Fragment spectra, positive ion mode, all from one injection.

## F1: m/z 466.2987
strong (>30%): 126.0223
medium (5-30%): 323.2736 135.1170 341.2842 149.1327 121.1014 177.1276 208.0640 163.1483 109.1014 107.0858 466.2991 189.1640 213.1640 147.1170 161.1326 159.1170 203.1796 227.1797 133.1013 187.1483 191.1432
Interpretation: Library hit: Taurolithocholic acid; C26H45NO5S; [M+H-H2O]+; CC(CCC(O)=NCCS(=O)(=O)O)C1CCC2C3CCC4CC(O)CCC4(C)C3CCC12C. RT = 11.2 min.
Assigned peaks: 466.2991 C26H44NO4S+ precursor; 341.2842 C24H37O+; 323.2736 C24H35+; 227.1797 C17H23+; 213.1640 C16H21+; 208.0640 C7H14NO4S+ from *C(C)CCC(O)=NCCS(=O)(=O)O; 203.1796 C15H23+; 191.1432 C13H19O+; 189.1640 C14H21+; 187.1483 C14H19+; 177.1276 C12H17O+; 163.1483 C12H19+; 161.1326 C12H17+; 159.1170 C12H15+; 149.1327 C11H17+; 147.1170 C11H15+; 135.1170 C10H15+; 133.1013 C10H13+; 126.0223 C2H8NO3S+; 121.1014 C9H13+; 109.1014 C8H13+; 107.0858 C8H11+

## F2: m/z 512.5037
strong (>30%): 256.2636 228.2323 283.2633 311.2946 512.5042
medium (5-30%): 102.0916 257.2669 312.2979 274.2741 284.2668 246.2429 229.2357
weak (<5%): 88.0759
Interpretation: Ion formula C32H66NO3+; adduct and structure open. RT = 11.3 min.
Assigned peaks: 512.5042 C32H66NO3+ precursor; 311.2946 C20H39O2+; 283.2633 C18H35O2+; 274.2741 C16H36NO2+; 256.2636 C16H34NO+; 246.2429 C14H32NO2+; 228.2323 C14H30NO+; 102.0916 C5H12NO+; 88.0759 C4H10NO+

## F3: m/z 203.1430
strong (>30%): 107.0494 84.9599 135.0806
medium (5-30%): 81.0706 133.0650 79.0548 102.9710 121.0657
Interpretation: Ion formula C14H19O+; adduct and structure open. RT = 11.3 min.
Assigned peaks: 135.0806 C9H11O+ loss of C5H8; 133.0650 C9H9O+ loss of C5H10; 121.0657 C8H9O+ loss of C6H10; 107.0494 C7H7O+ loss of C7H12; 81.0706 C6H9+; 79.0548 C6H7+

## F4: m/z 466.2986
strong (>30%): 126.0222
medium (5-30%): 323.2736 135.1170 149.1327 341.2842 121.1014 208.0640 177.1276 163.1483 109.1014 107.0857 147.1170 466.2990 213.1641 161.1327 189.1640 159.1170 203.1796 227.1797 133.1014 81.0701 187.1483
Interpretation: [M+H-H2O]+, C26H45NO5S, CC(CCC(O)=NCCS(=O)(=O)O)C1CCC2C3CCC4CC(O)CCC4(C)C3CCC12C, Taurolithocholic acid [level 2]. RT = 11.3 min.
Assigned peaks: 466.2990 C26H44NO4S+ precursor; 341.2842 C24H37O+; 323.2736 C24H35+; 227.1797 C17H23+; 213.1641 C16H21+; 208.0640 C7H14NO4S+ from *C(C)CCC(O)=NCCS(=O)(=O)O; 203.1796 C15H23+; 189.1640 C14H21+; 187.1483 C14H19+; 177.1276 C12H17O+; 163.1483 C12H19+; 161.1327 C12H17+; 159.1170 C12H15+; 149.1327 C11H17+; 147.1170 C11H15+; 135.1170 C10H15+; 133.1014 C10H13+; 126.0222 C2H8NO3S+; 121.1014 C9H13+; 109.1014 C8H13+; 107.0857 C8H11+

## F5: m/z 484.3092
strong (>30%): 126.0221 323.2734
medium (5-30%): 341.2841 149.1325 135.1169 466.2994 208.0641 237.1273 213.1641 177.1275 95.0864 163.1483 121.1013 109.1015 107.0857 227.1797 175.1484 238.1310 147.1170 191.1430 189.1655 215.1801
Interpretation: Level 2: Taurolithocholic acid | C26H45NO5S | [M+H]+ | CC(CCC(O)=NCCS(=O)(=O)O)C1CCC2C3CCC4CC(O)CCC4(C)C3CCC12C. RT = 11.3 min.
Assigned peaks: 466.2994 C26H44NO4S+ loss of H2O; 341.2841 C24H37O+; 323.2734 C24H35+; 227.1797 C17H23+; 215.1801 C16H23+; 213.1641 C16H21+; 208.0641 C7H14NO4S+ from *C(C)CCC(O)=NCCS(=O)(=O)O; 191.1430 C13H19O+; 177.1275 C12H17O+; 175.1484 C13H19+; 163.1483 C12H19+; 149.1325 C11H17+; 147.1170 C11H15+; 135.1169 C10H15+; 126.0221 C2H8NO3S+; 121.1013 C9H13+; 109.1015 C8H13+; 107.0857 C8H11+; 95.0864 C7H11+

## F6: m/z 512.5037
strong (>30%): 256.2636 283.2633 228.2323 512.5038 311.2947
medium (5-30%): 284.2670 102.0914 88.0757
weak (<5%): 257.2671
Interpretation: Ion formula C32H66NO3+; adduct and structure open. RT = 11.3 min.
Assigned peaks: 512.5038 C32H66NO3+ precursor; 311.2947 C20H39O2+; 283.2633 C18H35O2+; 256.2636 C16H34NO+; 228.2323 C14H30NO+; 102.0914 C5H12NO+; 88.0757 C4H10NO+

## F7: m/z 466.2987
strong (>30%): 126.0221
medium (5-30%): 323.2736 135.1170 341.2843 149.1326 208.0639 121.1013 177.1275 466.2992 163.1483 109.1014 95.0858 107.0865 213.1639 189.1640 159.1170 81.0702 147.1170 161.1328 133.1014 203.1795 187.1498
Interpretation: Taurolithocholic acid, C26H45NO5S, [M+H-H2O]+, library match (level 2). SMILES CC(CCC(O)=NCCS(=O)(=O)O)C1CCC2C3CCC4CC(O)CCC4(C)C3CCC12C. RT = 11.4 min.
Assigned peaks: 466.2992 C26H44NO4S+ precursor; 341.2843 C24H37O+; 323.2736 C24H35+; 213.1639 C16H21+; 208.0639 C7H14NO4S+ from *C(C)CCC(O)=NCCS(=O)(=O)O; 203.1795 C15H23+; 189.1640 C14H21+; 177.1275 C12H17O+; 163.1483 C12H19+; 161.1328 C12H17+; 159.1170 C12H15+; 149.1326 C11H17+; 147.1170 C11H15+; 135.1170 C10H15+; 133.1014 C10H13+; 126.0221 C2H8NO3S+; 121.1013 C9H13+; 109.1014 C8H13+; 107.0865 C8H11+; 95.0858 C7H11+; 81.0702 C6H9+

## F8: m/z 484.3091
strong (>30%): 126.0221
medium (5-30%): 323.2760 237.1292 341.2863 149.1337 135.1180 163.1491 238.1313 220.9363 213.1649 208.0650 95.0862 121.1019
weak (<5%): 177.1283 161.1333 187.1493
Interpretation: [M+H]+ of C26H45NO5S: Taurolithocholic acid, CC(CCC(=O)NCCS(=O)(=O)O)C1CCC2C3CCC4CC(O)CCC4(C)C3CCC12C, or an isomer much like it. RT = 11.4 min.
Chance of each structure for C26H45NO5S [M+H]+: 0.18 Taurolithocholic acid, CC(CCC(=O)NCCS(=O)(=O)O)C1CCC2C3CCC4CC(O)CCC4(C)C3CCC12C; 0.82 none of these
Assigned peaks: 213.1649 C16H21+; 208.0650 C7H14NO4S+; 187.1493 C14H19+; 177.1283 C12H17O+; 163.1491 C12H19+; 161.1333 C12H17+; 149.1337 C11H17+; 135.1180 C10H15+; 126.0221 C2H8NO3S+; 121.1019 C9H13+; 95.0862 C7H11+

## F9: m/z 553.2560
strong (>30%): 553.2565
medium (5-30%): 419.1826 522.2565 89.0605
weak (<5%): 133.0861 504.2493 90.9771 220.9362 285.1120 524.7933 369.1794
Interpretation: Unknown. RT = 11.4 min

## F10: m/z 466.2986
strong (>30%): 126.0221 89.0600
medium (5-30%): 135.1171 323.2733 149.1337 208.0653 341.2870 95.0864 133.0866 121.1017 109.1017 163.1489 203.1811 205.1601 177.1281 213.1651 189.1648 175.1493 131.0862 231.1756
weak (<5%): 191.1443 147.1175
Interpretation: [M+H-H2O]+ of C26H45NO5S: Taurolithocholic acid, CC(CCC(=O)NCCS(=O)(=O)O)C1CCC2C3CCC4CC(O)CCC4(C)C3CCC12C, or an isomer much like it. Class: Steroids and steroid derivatives. RT = 11.4 min.
Chance of each structure for C26H45NO5S [M+H-H2O]+: 0.47 Taurolithocholic acid, CC(CCC(=O)NCCS(=O)(=O)O)C1CCC2C3CCC4CC(O)CCC4(C)C3CCC12C; 0.03 CC(CCC(=O)NCCS(=O)(=O)O)C1CCC2C3CCC4CC(O)CCC4(C)C3CC(C)C12; 0.50 none of these
Assigned peaks: 341.2870 C21H41OS+; 323.2733 C24H35+; 231.1756 C16H23O+; 213.1651 C16H21+; 205.1601 C14H21O+; 191.1443 C13H19O+; 189.1648 C14H21+; 177.1281 C12H17O+; 175.1493 C13H19+; 163.1489 C12H19+; 149.1337 C11H17+; 147.1175 C11H15+; 135.1171 C10H15+; 131.0862 C10H11+; 126.0221 C2H8NO3S+; 121.1017 C9H13+; 109.1017 C8H13+; 95.0864 C7H11+

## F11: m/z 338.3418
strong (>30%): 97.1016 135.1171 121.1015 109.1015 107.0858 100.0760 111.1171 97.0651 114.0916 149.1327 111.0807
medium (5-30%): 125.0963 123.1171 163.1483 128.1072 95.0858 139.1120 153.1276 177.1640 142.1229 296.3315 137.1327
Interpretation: Ion formula C22H44NO+; adduct and structure open. May be an in-source fragment. RT = 11.5 min.
Assigned peaks: 296.3315 C20H42N+ loss of C2H2O; 177.1640 C13H21+; 163.1483 C12H19+; 153.1276 C10H17O+; 149.1327 C11H17+; 142.1229 C8H16NO+; 139.1120 C9H15O+; 137.1327 C10H17+; 135.1171 C10H15+; 128.1072 C7H14NO+; 125.0963 C8H13O+; 123.1171 C9H15+; 121.1015 C9H13+; 114.0916 C6H12NO+; 111.1171 C8H15+; 111.0807 C7H11O+; 109.1015 C8H13+; 107.0858 C8H11+; 100.0760 C5H10NO+; 97.1016 C7H13+; 97.0651 C6H9O+; 95.0858 C7H11+

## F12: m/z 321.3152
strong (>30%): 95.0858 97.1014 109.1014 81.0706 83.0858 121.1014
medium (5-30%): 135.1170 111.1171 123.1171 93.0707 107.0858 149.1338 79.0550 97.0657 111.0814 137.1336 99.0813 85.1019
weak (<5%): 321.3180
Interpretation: Ion formula C22H41O+; adduct and structure open. May be an in-source fragment. RT = 11.5 min.
Assigned peaks: 321.3180 C22H41O+ precursor; 137.1336 C10H17+; 135.1170 C10H15+; 123.1171 C9H15+; 121.1014 C9H13+; 111.1171 C8H15+; 111.0814 C7H11O+; 109.1014 C8H13+; 107.0858 C8H11+; 99.0813 C6H11O+; 97.1014 C7H13+; 97.0657 C6H9O+; 95.0858 C7H11+; 93.0707 C7H9+; 85.1019 C6H13+; 83.0858 C6H11+; 81.0706 C6H9+; 79.0550 C6H7+

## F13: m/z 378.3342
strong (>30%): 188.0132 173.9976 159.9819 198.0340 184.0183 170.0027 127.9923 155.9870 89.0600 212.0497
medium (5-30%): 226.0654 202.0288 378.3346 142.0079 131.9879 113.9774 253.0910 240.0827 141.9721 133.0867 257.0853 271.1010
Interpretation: Not annotated. RT = 11.5 min

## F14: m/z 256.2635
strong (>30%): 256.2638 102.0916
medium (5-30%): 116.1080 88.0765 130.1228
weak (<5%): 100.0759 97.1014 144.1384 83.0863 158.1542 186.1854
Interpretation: Ion formula C16H34NO+; adduct and structure open. Class: Fatty Acyls. RT = 11.6 min.
Assigned peaks: 256.2638 C16H34NO+ precursor; 186.1854 C11H24NO+ loss of C5H10; 158.1542 C9H20NO+ loss of C7H14; 144.1384 C8H18NO+; 130.1228 C7H16NO+; 116.1080 C6H14NO+; 102.0916 C5H12NO+; 100.0759 C5H10NO+; 97.1014 C7H13+; 88.0765 C4H10NO+; 83.0863 C6H11+

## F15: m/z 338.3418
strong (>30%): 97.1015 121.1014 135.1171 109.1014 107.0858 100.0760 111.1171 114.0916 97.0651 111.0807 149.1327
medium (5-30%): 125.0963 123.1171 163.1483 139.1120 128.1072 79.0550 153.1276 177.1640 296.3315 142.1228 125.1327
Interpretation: Ion formula C22H44NO+; adduct and structure open. May be an in-source fragment. RT = 11.6 min.
Assigned peaks: 296.3315 C20H42N+ loss of C2H2O; 177.1640 C13H21+; 163.1483 C12H19+; 153.1276 C10H17O+; 149.1327 C11H17+; 142.1228 C8H16NO+; 139.1120 C9H15O+; 135.1171 C10H15+; 128.1072 C7H14NO+; 125.1327 C9H17+; 125.0963 C8H13O+; 123.1171 C9H15+; 121.1014 C9H13+; 114.0916 C6H12NO+; 111.1171 C8H15+; 111.0807 C7H11O+; 109.1014 C8H13+; 107.0858 C8H11+; 100.0760 C5H10NO+; 97.1015 C7H13+; 97.0651 C6H9O+; 79.0550 C6H7+

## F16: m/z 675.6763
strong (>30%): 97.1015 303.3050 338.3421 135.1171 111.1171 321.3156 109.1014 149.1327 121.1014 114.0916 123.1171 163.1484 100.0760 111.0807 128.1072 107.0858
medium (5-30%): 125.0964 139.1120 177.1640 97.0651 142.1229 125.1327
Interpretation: Ion formula C44H87N2O2+; adduct and structure open. Class: Fatty Acyls. RT = 11.6 min.
Assigned peaks: 338.3421 C22H44NO+; 321.3156 C22H41O+; 303.3050 C22H39+; 177.1640 C13H21+; 163.1484 C12H19+; 149.1327 C11H17+; 142.1229 C8H16NO+; 139.1120 C9H15O+; 135.1171 C10H15+; 128.1072 C7H14NO+; 125.1327 C9H17+; 125.0964 C8H13O+; 123.1171 C9H15+; 121.1014 C9H13+; 114.0916 C6H12NO+; 111.1171 C8H15+; 111.0807 C7H11O+; 109.1014 C8H13+; 107.0858 C8H11+; 100.0760 C5H10NO+; 97.1015 C7H13+; 97.0651 C6H9O+

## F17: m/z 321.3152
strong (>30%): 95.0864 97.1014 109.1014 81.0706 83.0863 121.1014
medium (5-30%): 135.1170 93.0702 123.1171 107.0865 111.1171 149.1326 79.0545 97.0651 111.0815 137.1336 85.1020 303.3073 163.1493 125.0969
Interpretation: Ion formula C22H41O+; adduct and structure open. Class: Fatty Acyls. May be an in-source fragment. RT = 11.6 min.
Assigned peaks: 163.1493 C12H19+; 149.1326 C11H17+; 137.1336 C10H17+; 135.1170 C10H15+; 125.0969 C8H13O+; 123.1171 C9H15+; 121.1014 C9H13+; 111.1171 C8H15+; 111.0815 C7H11O+; 109.1014 C8H13+; 107.0865 C8H11+; 97.1014 C7H13+; 97.0651 C6H9O+; 95.0864 C7H11+; 93.0702 C7H9+; 85.1020 C6H13+; 83.0863 C6H11+; 81.0706 C6H9+; 79.0545 C6H7+

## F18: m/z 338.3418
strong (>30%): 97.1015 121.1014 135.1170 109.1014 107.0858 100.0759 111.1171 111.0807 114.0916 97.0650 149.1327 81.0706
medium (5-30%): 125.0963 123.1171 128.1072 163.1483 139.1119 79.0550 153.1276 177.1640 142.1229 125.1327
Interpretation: Ion formula C22H44NO+; adduct and structure open. Class: Fatty Acyls. May be an in-source fragment. RT = 11.6 min.
Assigned peaks: 177.1640 C13H21+; 163.1483 C12H19+; 153.1276 C10H17O+; 149.1327 C11H17+; 142.1229 C8H16NO+; 139.1119 C9H15O+; 135.1170 C10H15+; 128.1072 C7H14NO+; 125.1327 C9H17+; 125.0963 C8H13O+; 123.1171 C9H15+; 121.1014 C9H13+; 114.0916 C6H12NO+; 111.1171 C8H15+; 111.0807 C7H11O+; 109.1014 C8H13+; 107.0858 C8H11+; 100.0759 C5H10NO+; 97.1015 C7H13+; 97.0650 C6H9O+; 81.0706 C6H9+; 79.0550 C6H7+

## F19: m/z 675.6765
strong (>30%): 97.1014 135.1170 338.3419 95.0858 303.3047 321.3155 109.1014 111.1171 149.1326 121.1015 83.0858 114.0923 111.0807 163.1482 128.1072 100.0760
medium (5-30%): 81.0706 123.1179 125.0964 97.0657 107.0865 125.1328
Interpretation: Ion formula C44H87N2O2+; adduct and structure open. RT = 11.7 min.
Assigned peaks: 338.3419 C22H44NO+; 321.3155 C22H41O+; 303.3047 C22H39+; 163.1482 C12H19+; 149.1326 C11H17+; 135.1170 C10H15+; 128.1072 C7H14NO+; 125.1328 C9H17+; 125.0964 C8H13O+; 123.1179 C9H15+; 121.1015 C9H13+; 114.0923 C6H12NO+; 111.1171 C8H15+; 111.0807 C7H11O+; 109.1014 C8H13+; 107.0865 C8H11+; 100.0760 C5H10NO+; 97.1014 C7H13+; 97.0657 C6H9O+; 95.0858 C7H11+; 83.0858 C6H11+; 81.0706 C6H9+

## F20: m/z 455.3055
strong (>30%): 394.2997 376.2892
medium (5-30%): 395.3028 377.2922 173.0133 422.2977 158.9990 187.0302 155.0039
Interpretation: No confident match or formula. RT = 11.7 min

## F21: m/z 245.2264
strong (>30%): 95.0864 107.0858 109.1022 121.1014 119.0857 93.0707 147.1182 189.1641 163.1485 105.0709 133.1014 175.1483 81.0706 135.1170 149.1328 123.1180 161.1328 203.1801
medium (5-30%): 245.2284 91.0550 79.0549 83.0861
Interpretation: Ion formula C18H29+; adduct and structure open. RT = 11.7 min.
Assigned peaks: 245.2284 C18H29+ precursor; 203.1801 C15H23+ loss of C3H6; 189.1641 C14H21+ loss of C4H8; 175.1483 C13H19+ loss of C5H10; 163.1485 C12H19+ loss of C6H10; 161.1328 C12H17+ loss of C6H12; 149.1328 C11H17+ loss of C7H12; 135.1170 C10H15+; 133.1014 C10H13+; 123.1180 C9H15+; 121.1014 C9H13+; 119.0857 C9H11+; 109.1022 C8H13+; 107.0858 C8H11+; 105.0709 C8H9+; 95.0864 C7H11+; 93.0707 C7H9+; 91.0550 C7H7+; 83.0861 C6H11+; 81.0706 C6H9+; 79.0549 C6H7+

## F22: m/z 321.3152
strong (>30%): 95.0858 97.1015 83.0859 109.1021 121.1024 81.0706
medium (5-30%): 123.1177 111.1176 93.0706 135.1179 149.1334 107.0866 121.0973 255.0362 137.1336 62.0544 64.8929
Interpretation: Ion formula C22H41O+; adduct and structure open. May be an in-source fragment. RT = 11.7 min.
Assigned peaks: 149.1334 C11H17+; 137.1336 C10H17+; 135.1179 C10H15+; 123.1177 C9H15+; 121.1024 C9H13+; 111.1176 C8H15+; 109.1021 C8H13+; 107.0866 C8H11+; 97.1015 C7H13+; 95.0858 C7H11+; 93.0706 C7H9+; 83.0859 C6H11+; 81.0706 C6H9+

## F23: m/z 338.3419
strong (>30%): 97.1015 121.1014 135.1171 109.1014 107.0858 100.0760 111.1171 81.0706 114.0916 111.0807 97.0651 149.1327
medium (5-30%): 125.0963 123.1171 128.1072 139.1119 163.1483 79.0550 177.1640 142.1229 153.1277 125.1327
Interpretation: Ion formula C22H44NO+; adduct and structure open. May be an in-source fragment. RT = 11.7 min.
Assigned peaks: 177.1640 C13H21+; 163.1483 C12H19+; 153.1277 C10H17O+; 149.1327 C11H17+; 142.1229 C8H16NO+; 139.1119 C9H15O+; 135.1171 C10H15+; 128.1072 C7H14NO+; 125.1327 C9H17+; 125.0963 C8H13O+; 123.1171 C9H15+; 121.1014 C9H13+; 114.0916 C6H12NO+; 111.1171 C8H15+; 111.0807 C7H11O+; 109.1014 C8H13+; 107.0858 C8H11+; 100.0760 C5H10NO+; 97.1015 C7H13+; 97.0651 C6H9O+; 81.0706 C6H9+; 79.0550 C6H7+

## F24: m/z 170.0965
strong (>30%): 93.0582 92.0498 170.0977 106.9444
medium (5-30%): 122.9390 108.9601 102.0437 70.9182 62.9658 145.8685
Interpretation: Ion formula C12H12N+; adduct and structure open. RT = 11.7 min.
Assigned peaks: 170.0977 C12H12N+ precursor; 93.0582 C6H7N+•; 92.0498 C6H6N+ loss of C6H6

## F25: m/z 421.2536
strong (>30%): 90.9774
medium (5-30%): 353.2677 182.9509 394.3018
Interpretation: Not annotated. RT = 11.8 min

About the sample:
MS platform: Thermo Fusion
Material: metabolite standards
Run type: standard
Project: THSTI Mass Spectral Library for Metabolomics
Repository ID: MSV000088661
